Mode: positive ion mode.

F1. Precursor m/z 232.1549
60.0813 570 <C3H10N+ loss of C8H12O4> / 74.0602 367 / 85.0286 10000 <C4H5O2+ loss of C7H17NO2> / 86.0966 4258 <C5H12N+ loss of C6H10O4> / 140.1848 309 / 173.0811 737 <C8H13O4+ loss of C3H9N> / 204.0653 359 / 232.1557 3206 <C11H22NO4+ precursor>
ID: CAR 4:0, C11H21NO4, [M+H]+; acylcarnitine by its class-specific fragments. It comes off at 0.7 min.

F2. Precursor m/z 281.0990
84.0809 702 <C5H10N+ loss of C5H3N5O4> / 120.0658 319 / 122.0604 394 / 136.0619 10000 <C5H6N5+ loss of C5H7NO4> / 162.0412 7520 <C6H4N5O+ loss of C4H9NO3> / 235.1440 551 / 241.7228 295 / 281.1011 522 <C10H13N6O4+ precursor>
ID: C10H13N6O4+; most likely C10H12N6O4 as [M+H]+. No structure assigned. (p = 1.00). It comes off at 0.8 min.
Candidates for C10H12N6O4 [M+H]+, with the chance of each: 3-hydroxy-2-(7H-purin-6-ylcarbamoylamino)butanoic acid, CC(O)C(NC(=O)Nc1ncnc2nc[nH]c12)C(=O)O (58%); something else (42%)

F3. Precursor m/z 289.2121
84.0810 2137 <C5H10N+> / 85.0655 639 <C5H9O+> / 95.9992 552 / 124.1125 883 <C8H14N+ loss of C6H15NO4> / 127.0982 2361 / 130.0864 2366 <C6H12NO2+ loss of C8H17NO2> / 133.1712 599 / 142.1223 1169 <C8H16NO+ loss of C6H13NO3> / 163.0395 573 / 187.1441 2198 <C9H19N2O2+ loss of C5H10O2> /
205.1549 2700 <C9H21N2O3+ loss of C5H8O> / 271.2023 653 <C14H27N2O3+ loss of H2O> / 289.2118 10000 <C14H29N2O4+ precursor>
ID: Ion formula C14H29N2O4+; adduct and structure open. Likely class: Carboxylic acids and derivatives. (p = 0.98). It comes off at 0.9 min.

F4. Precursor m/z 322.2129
55.9048 533 / 60.0561 1135 / 63.9600 455 / 70.0654 887 <C4H8N+> / 70.9248 582 / 72.0810 1097 <C4H10N+> / 84.0809 700 <C5H10N+> / 129.1387 739 <C7H17N2+ loss of C10H11NO3> / 145.0285 2361 <C9H5O2+ loss of C8H23N3O> / 177.0548 10000 <C10H9O3+ loss of C7H19N3> /
213.0457 576 / 233.2755 541 / 234.1134 803 <C13H16NO3+ loss of C4H12N2> / 248.1280 621 <C14H18NO3+ loss of C3H10N2> / 305.1852 1001 <C17H25N2O3+ loss of NH3> / 322.2123 6855 <C17H28N3O3+ precursor>
ID: C17H28N3O3+; most likely C17H27N3O3 as [M+H]+. No structure assigned. (p = 0.94). It comes off at 0.9 min.
Candidates for C17H27N3O3 [M+H]+, with the chance of each: COc1cc(C=CC(=O)NCCCNCCCCN)ccc1O (in silico) (18%); COc1cc(C=CC(=O)NCCCCNCCCN)ccc1O (16%); something else (66%)

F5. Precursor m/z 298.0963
61.0111 665 <C2H5S+> / 75.0265 425 <C3H7S+> / 84.0808 484 / 97.0283 480 <C5H5O2+> / 136.0618 10000 <C5H6N5+ protonated adenine> / 145.0316 376 <C6H9O2S+ loss of C5H7N5O> / 178.0365 224 / 298.0945 1187 <C11H16N5O3S+ precursor>
ID: C11H15N5O3S, seen as [M+H]+. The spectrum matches 5'-methylthioadenosine, OC1C(CSC)OC(n2cnc3c(N)ncnc32)C1O (MSI level 2). Isomers are not excluded. (5-deoxyribonucleosides). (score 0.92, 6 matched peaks). It comes off at 0.9 min.

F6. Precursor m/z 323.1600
60.0561 2825 / 114.9804 622 / 144.0808 10000 <C10H10N+ loss of C6H13NO5> / 159.9237 575 / 177.0550 754 <C10H9O3+ loss of C6H14N2O2> / 185.1073 820 <C12H13N2+ loss of C4H10O5> / 276.1219 901 <C15H18NO4+ loss of CH5NO> / 288.1223 739 <C16H18NO4+ loss of H2O + NH3> / 305.1491 1251 <C16H21N2O4+ loss of H2O> / 323.1607 1403 <C16H23N2O5+ precursor>
ID: C16H23N2O5+; most likely C16H22N2O5 as [M+H]+. No structure assigned. (p = 0.96). It comes off at 1.1 min.
Candidates for C16H22N2O5 [M+H]+, with the chance of each: NCCc1cn(C2OC(CO)C(O)C(O)C2O)c2ccccc12 (25%); something else (75%)

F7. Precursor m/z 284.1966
69.0703 544 <C5H9+> / 95.0604 660 <C5H7N2+ loss of C9H19NO3> / 110.0715 8384 <C5H8N3+ loss of C9H18O3> / 112.0869 524 <C5H10N3+ loss of C9H16O3> / 115.9419 411 / 156.0768 2478 <C6H10N3O2+ loss of C8H16O> / 181.0501 583 / 225.0753 4761 / 238.1910 4314 <C13H24N3O+ loss of CH2O2> / 284.1971 10000 <C14H26N3O3+ precursor>
ID: C14H26N3O3+; most likely C14H25N3O3 as [M+H]+. No structure assigned. Likely class: Carboxylic acids and derivatives. (p = 0.91). It comes off at 1.2 min.
Candidates for C14H25N3O3 [M+H]+, with the chance of each: CCCCCCCC(O)NC(Cc1cnc[nH]1)C(=O)O (in silico) (13%); something else (87%)

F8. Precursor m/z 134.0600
64.9280 352 / 70.9375 314 / 74.0238 460 / 79.0544 684 <C6H7+ loss of C2HNO> / 88.0394 375 / 92.9003 698 / 106.0656 569 <C7H8N+ loss of CO> / 107.0491 2947 <C7H7O+ loss of HCN> / 134.0602 10000 <C8H8NO+ precursor>
ID: Ion formula C8H8NO+; adduct and structure open. (p = 1.00). It comes off at 1.6 min.

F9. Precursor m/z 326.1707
84.0811 739 <C5H10N+> / 110.0713 1359 <C5H8N3+> / 237.2102 670 / 280.1656 10000 <C14H22N3O3+ loss of CH2O2> / 326.1704 8145 <C15H24N3O5+ precursor>
ID: C15H24N3O5+; most likely C15H23N3O5 as [M+H]+. No structure assigned. (p = 0.94). It comes off at 1.8 min.
Candidates for C15H23N3O5 [M+H]+, with the chance of each: O=C(O)CCCCCCCC(=O)NC(Cc1cnc[nH]1)C(=O)O (in silico) (15%); something else (85%)

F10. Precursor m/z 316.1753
55.8947 506 / 60.0813 1108 <C3H10N+> / 85.0286 10000 <C4H5O2+> / 105.9459 696 / 114.0666 1361 / 137.0596 3306 <C8H9O2+ loss of C7H17NO4> / 148.9044 659 / 200.0008 809 / 211.0970 3198 <C11H15O4+ loss of C4H11NO2> / 221.8515 680 /
257.1019 1425 <C12H17O6+ loss of C3H9N> / 316.1761 6050 <C15H26NO6+ precursor>
ID: Fragments are those of a acylcarnitine. Mass fits CAR 8:2;O2, C15H25NO6, as [M+H]+. It comes off at 2.0 min.

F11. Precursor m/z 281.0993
120.0656 779 <C4H10NO3+ loss of C6H3N5O> / 136.0618 10000 <C5H6N5+ loss of C5H7NO4> / 162.0411 5796 <C6H4N5O+ loss of C4H9NO3> / 281.0986 1058 <C10H13N6O4+ precursor>
ID: C10H13N6O4+; most likely C10H12N6O4 as [M+H]+. No structure assigned. (p = 1.00). It comes off at 2.0 min.
Candidates for C10H12N6O4 [M+H]+, with the chance of each: 3-hydroxy-2-(7H-purin-6-ylcarbamoylamino)butanoic acid, CC(O)C(NC(=O)Nc1ncnc2nc[nH]c12)C(=O)O (39%); something else (61%)

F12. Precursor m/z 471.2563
63.9948 656 / 70.0655 10000 <C4H8N+> / 84.0443 2751 <C4H6NO+> / 84.0810 703 <C5H10N+> / 86.0966 1110 <C5H12N+> / 91.9138 1060 / 101.0710 4492 <C4H9N2O+> / 115.0867 1164 <C5H11N2O+> / 118.8741 694 / 125.0716 899 <C6H9N2O+> /
132.1025 750 <C6H14NO2+> / 157.9674 754 / 178.0730 1439 <C7H8N5O+> / 195.0765 3530 <C9H11N2O3+> / 197.1289 877 <C10H17N2O2+> / 212.1032 1409 <C9H14N3O3+> / 226.1187 1595 <C10H16N3O3+> / 228.8278 726 / 242.1503 3254 <C11H20N3O3+> / 243.1337 3994 <C11H19N2O4+> /
269.9194 789 / 306.1070 1608 / 323.1337 1152 <C14H19N4O5+ loss of C6H16N2O2> / 357.2137 1616 <C16H29N4O5+ loss of C4H6N2O2> / 471.2514 1305 <C20H35N6O7+ precursor>
ID: C20H35N6O7+; most likely C20H34N6O7 as [M+H]+. No structure assigned. (p = 0.95). It comes off at 2.0 min.
Candidates for C20H34N6O7 [M+H]+, with the chance of each: CC(C)CC(NC(=O)C(CCC(N)=O)NC(=O)C1CCCN1C(=O)C(N)CC(N)=O)C(=O)O (in silico) (9%); CCC(C)C(NC(=O)C(CCC(N)=O)NC(=O)C1CCCN1C(=O)C(N)CC(N)=O)C(=O)O (in silico) (4%); something else (87%)

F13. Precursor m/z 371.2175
69.0702 360 / 70.0654 783 <C4H8N+> / 81.0336 2120 <C5H5O+> / 86.0965 1869 <C5H12N+> / 95.0491 375 / 96.0443 849 <C5H6NO+> / 97.0285 478 <C5H5O2+> / 108.0443 1070 <C6H6NO+> / 110.0598 395 / 112.0391 589 <C5H6NO2+> /
117.0699 670 <C9H9+> / 122.0601 652 <C7H8NO+> / 135.0804 1552 <C9H11O+> / 138.0549 1069 <C7H8NO2+> / 140.1069 1003 <C8H14NO+> / 150.1278 405 <C10H16N+> / 156.0656 475 <C7H10NO3+> / 164.1071 9863 <C10H14NO+> / 168.1020 1813 <C9H14NO2+> / 178.1232 537 <C11H16NO+ loss of C7H15NO5> /
186.1127 1422 <C9H16NO3+ loss of C9H15NO3> / 194.1177 1686 <C11H16NO2+ loss of C7H15NO4> / 196.1331 5376 <C11H18NO2+ loss of C7H13NO4> / 210.1124 2471 <C11H16NO3+ loss of C7H15NO3> / 212.1281 4187 <C11H18NO3+ loss of C7H13NO3> / 240.1230 484 <C12H18NO4+ loss of C6H13NO2> / 258.1336 632 <C12H20NO5+ loss of C6H11NO> / 277.1908 2395 <C16H25N2O2+ loss of C2H6O4> / 305.1857 397 / 307.2026 478 <C17H27N2O3+ loss of CH2O2 + H2O> /
323.1964 10000 <C17H27N2O4+ loss of CH4O2> / 324.1995 573 / 325.2134 442 <C17H29N2O4+ loss of CH2O2> / 335.1958 524 <C18H27N2O4+ loss of 2 H2O> / 353.2069 2222 <C18H29N2O5+ loss of H2O> / 371.2176 2510 <C18H31N2O6+ precursor>
ID: Ion formula probably C18H31N2O6+. (p = 0.78). It comes off at 2.1 min.

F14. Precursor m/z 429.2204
54.9962 84 / 70.0653 373 <C4H8N+> / 86.0963 116 <C5H12N+> / 94.9769 79 / 130.1369 85 / 143.0318 1003 <C4H8NaO4+> / 152.1045 104 / 154.0838 1191 <C6H13NNaO2+> / 166.0850 88 / 180.0999 177 <C8H15NNaO2+> /
196.0941 1536 <C8H15NNaO3+> / 201.0611 684 <C5H13O8+> / 202.0689 109 / 208.0946 765 <C9H15NNaO3+> / 218.1148 141 <C11H17NNaO2+> / 230.1365 103 / 236.1253 408 <C11H19NNaO3+ loss of C7H15NO5> / 263.0450 111 / 267.1678 2822 <C12H24N2NaO3+ loss of C6H10O5> / 270.1315 1274 <C11H21NNaO5+ loss of C7H13NO3> /
279.1693 187 <C15H23N2O3+ loss of C3H11NaO5> / 280.1152 227 <C12H19NNaO5+ loss of C6H15NO3> / 291.1696 336 <C16H23N2O3+ loss of C2H11NaO5> / 298.1239 180 / 309.1784 1709 <C14H26N2NaO4+ loss of C4H8O4> / 310.1794 139 / 316.1360 1633 <C12H23NNaO7+ loss of C6H11NO> / 393.1991 828 / 411.2095 105 / 429.2208 10000 <C18H34N2NaO8+ precursor>
ID: C18H34N2NaO8+; most likely C18H34N2O8 as [M+Na]+. No structure assigned. Likely class: Carboxylic acids and derivatives. (p = 0.97). It comes off at 2.1 min.

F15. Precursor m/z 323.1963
60.0562 356 / 81.0337 2083 <C5H5O+> / 86.0968 486 <C5H12N+> / 96.0443 883 <C5H6NO+> / 107.0855 206 / 108.0443 1284 <C6H6NO+> / 117.0698 923 <C9H9+> / 122.0602 688 <C7H8NO+> / 135.0802 1799 <C9H11O+ loss of C8H16N2O3> / 145.0289 427 <C9H5O2+ loss of C8H22N2O2> /
164.1070 10000 <C10H14NO+ loss of C7H13NO3> / 165.1112 215 / 177.0546 2411 <C10H9O3+ loss of C7H18N2O> / 210.1125 2396 <C11H16NO3+ loss of C6H11NO> / 277.1906 2168 <C16H25N2O2+ loss of CH2O2> / 305.1609 323 / 323.1982 7207 <C17H27N2O4+ precursor>
ID: Ion formula C17H27N2O4+; adduct and structure open. Likely class: Carboxylic acids and derivatives. (p = 0.98). It comes off at 2.1 min.

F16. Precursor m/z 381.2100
68.0252 445 / 84.0816 456 <C5H10N+> / 110.0712 638 <C5H8N3+> / 120.0809 492 <C8H10N+> / 169.0586 4338 <C5H10N2NaO3+> / 170.1681 559 / 179.9565 486 / 248.0634 563 / 282.1420 10000 <C11H21N3NaO4+ loss of C5H9NO> / 309.9763 584 /
381.2120 8882 <C16H30N4NaO5+ precursor>
ID: C16H30N4NaO5+; most likely C16H30N4O5 as [M+Na]+. No structure assigned. (p = 0.96). It comes off at 2.1 min.

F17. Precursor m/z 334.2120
56.0331 290 / 70.0655 529 / 72.0811 3059 <C4H10N+> / 84.0808 547 / 86.0967 352 / 100.0757 6504 <C5H10NO+> / 117.1025 514 <C5H13N2O+> / 147.0440 10000 <C9H7O2+ loss of C9H21N3O> / 148.9455 350 / 171.1491 1688 <C9H19N2O+ loss of C9H9NO2> /
188.1758 6245 <C9H22N3O+ loss of C9H6O2> / 218.1170 644 / 317.1842 404 / 334.2117 5464 <C18H28N3O3+ precursor>
ID: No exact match. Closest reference: Dicoumaroyl Spermidine, O=C(C=Cc1ccc(O)cc1)NCCCCNCCCNC(=O)C=Cc1ccc(O)cc1 ([M+H]+ 438.2387), shifted by -104.0262 (-C7H4O). Likely C18H27N3O3, observed as [M+H]+. The link is tentative. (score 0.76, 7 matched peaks). It comes off at 2.2 min.

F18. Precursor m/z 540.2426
53.9102 339 / 64.9837 395 / 70.0654 863 <C4H8N+> / 87.9281 407 / 91.9120 456 / 207.1156 428 / 231.0743 735 <C10H12N2NaO3+> / 249.0854 561 <C10H14N2NaO4+> / 346.1366 2656 / 443.1894 3660 <C20H28N4NaO6+ loss of C5H7NO> /
516.5158 413 / 540.2424 10000 <C25H35N5NaO7+ precursor>
ID: C25H35N5NaO7+; most likely C25H35N5O7 as [M+Na]+. No structure assigned. Likely class: Carboxylic acids and derivatives. (p = 0.97). It comes off at 2.2 min.
Candidates for C25H35N5O7 [M+Na]+, with the chance of each: O=C1CCC(C(=O)N2CCCC2C(=O)N2CCCC2C(=O)N2CCCC2C(=O)N2CCCC2C(=O)O)N1 (in silico) (22%); something else (78%)

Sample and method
Species: Mus musculus
Instrument: Q Exactive
Preparation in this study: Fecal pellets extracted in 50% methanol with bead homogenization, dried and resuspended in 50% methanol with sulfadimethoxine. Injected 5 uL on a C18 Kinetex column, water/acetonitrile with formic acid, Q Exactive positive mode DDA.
Run details: social defeat: SD; strain: C57BL/6N; method: C18 reverse phase, positive mode, Q Exactive; time: day 62; setting: normal light:dark cycle; material: feces; treatment: heat-killed Mycobacterium vaccae immunization (vs vehicle); latitude and longitude as deposited: 40.10 N, 107.25 W
Study: ONR Primary - Stool
Repository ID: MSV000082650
